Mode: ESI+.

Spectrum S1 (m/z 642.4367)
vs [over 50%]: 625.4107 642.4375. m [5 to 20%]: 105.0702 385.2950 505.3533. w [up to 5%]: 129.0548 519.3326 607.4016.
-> Best ion formula, uncertain: C38H60NO7+. tR 301 s.
Peak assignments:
- m/z 105.0702 C8H9+
- m/z 385.2950 C22H41O5+
- m/z 505.3533 C30H49O6+
- m/z 625.4107 C38H57O7+ loss of NH3
- m/z 642.4375 C38H60NO7+ precursor

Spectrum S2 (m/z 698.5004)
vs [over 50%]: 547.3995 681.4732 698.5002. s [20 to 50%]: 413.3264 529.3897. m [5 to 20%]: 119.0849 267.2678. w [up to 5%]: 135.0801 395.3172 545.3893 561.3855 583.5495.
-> Best ion formula, uncertain: C42H68NO7+. tR 357 s.
Peak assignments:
- m/z 119.0849 C9H11+
- m/z 267.2678 C18H35O+
- m/z 413.3264 C24H45O5+
- m/z 529.3897 C33H53O5+
- m/z 547.3995 C33H55O6+
- m/z 681.4732 C42H65O7+ loss of NH3
- m/z 698.5002 C42H68NO7+ precursor

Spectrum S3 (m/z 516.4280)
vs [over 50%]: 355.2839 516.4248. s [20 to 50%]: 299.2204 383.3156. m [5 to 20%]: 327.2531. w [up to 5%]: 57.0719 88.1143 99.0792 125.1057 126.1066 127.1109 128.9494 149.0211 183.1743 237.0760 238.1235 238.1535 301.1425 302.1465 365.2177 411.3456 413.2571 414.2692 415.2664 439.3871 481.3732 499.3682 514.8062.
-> C29H58NO6+; most likely C29H54O6 as [M+NH4]+. No structure assigned. Likely class: Glycerolipids. tR 362 s.
Peak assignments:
- m/z 127.1109 C8H15O+
- m/z 183.1743 C12H23O+
- m/z 299.2204 C17H31O4+
- m/z 327.2531 C19H35O4+
- m/z 355.2839 C21H39O4+
- m/z 383.3156 C23H43O4+
- m/z 516.4248 C29H58NO6+ precursor

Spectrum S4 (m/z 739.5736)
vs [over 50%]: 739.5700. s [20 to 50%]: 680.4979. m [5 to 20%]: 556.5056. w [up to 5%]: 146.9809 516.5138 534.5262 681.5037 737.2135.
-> C40H81N2NaO6P+; most likely C40H81N2O6P as [M+Na]+. No structure assigned. Likely class: Sphingolipids. tR 371 s.
Peak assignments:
- m/z 680.4979 C37H72NNaO6P+ loss of C3H9N
- m/z 739.5700 C40H81N2NaO6P+ precursor

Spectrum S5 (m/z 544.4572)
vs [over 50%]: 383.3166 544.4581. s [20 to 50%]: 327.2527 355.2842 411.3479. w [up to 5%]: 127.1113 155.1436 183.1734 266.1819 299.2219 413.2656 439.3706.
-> Ion formula C31H62NO6+; adduct and structure open. Likely class: Glycerolipids. tR 401 s.
Peak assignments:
- m/z 127.1113 C8H15O+
- m/z 327.2527 C19H35O4+
- m/z 355.2842 C21H39O4+
- m/z 383.3166 C23H43O4+
- m/z 411.3479 C25H47O4+
- m/z 544.4581 C31H62NO6+ precursor

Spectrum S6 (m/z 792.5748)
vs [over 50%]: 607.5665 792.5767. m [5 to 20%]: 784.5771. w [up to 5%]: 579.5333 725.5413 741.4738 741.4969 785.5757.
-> phosphatidylserine; PS 36:0; C42H82NO10P; [M+H]+. Only the total of carbons and double bonds is known. tR 430 s.
Peak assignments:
- m/z 607.5665 C39H75O4+
- m/z 792.5767 C42H83NO10P+ precursor

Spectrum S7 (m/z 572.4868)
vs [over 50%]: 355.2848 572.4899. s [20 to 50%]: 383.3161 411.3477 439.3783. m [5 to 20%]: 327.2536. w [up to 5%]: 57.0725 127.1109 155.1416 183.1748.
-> triacylglycerol; TG 30:0; C33H62O6; [M+NH4]+. tR 437 s.
Peak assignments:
- m/z 183.1748 C12H23O+
- m/z 327.2536 C19H35O4+
- m/z 355.2848 C21H39O4+
- m/z 383.3161 C23H43O4+
- m/z 411.3477 C25H47O4+
- m/z 439.3783 C27H51O4+
- m/z 572.4899 C33H66NO6+ precursor

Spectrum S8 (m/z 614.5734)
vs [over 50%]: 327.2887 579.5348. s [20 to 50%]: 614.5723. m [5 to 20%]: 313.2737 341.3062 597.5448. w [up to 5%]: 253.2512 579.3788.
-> DG 17:0_17:0, C37H72O5, [M+NH4]+; diacylglycerol by its class-specific fragments. tR 507 s.
Peak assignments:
- m/z 313.2737 C19H37O3+
- m/z 327.2887 C20H39O3+
- m/z 579.5348 C37H71O4+ loss of H2O + NH3
- m/z 597.5448 C37H73O5+ loss of NH3
- m/z 614.5723 C37H76NO5+ precursor

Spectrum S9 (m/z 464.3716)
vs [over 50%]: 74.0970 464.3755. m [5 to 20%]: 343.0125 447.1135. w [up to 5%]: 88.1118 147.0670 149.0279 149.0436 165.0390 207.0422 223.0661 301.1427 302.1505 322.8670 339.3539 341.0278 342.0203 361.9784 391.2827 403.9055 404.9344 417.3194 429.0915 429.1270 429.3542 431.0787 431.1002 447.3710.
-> Not annotated. tR 577 s.

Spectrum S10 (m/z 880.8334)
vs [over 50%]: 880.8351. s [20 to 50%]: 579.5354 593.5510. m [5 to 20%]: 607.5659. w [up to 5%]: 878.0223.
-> C55H110NO6+; most likely C55H106O6 as [M+NH4]+. No structure assigned. Likely class: Glycerolipids. tR 664 s.
Peak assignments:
- m/z 579.5354 C37H71O4+
- m/z 593.5510 C38H73O4+
- m/z 607.5659 C39H75O4+
- m/z 880.8351 C55H110NO6+ precursor

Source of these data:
Organism or sample type: Mus musculus
This injection: material: lipid standards; strain: C57BL/6; run type: standard
Data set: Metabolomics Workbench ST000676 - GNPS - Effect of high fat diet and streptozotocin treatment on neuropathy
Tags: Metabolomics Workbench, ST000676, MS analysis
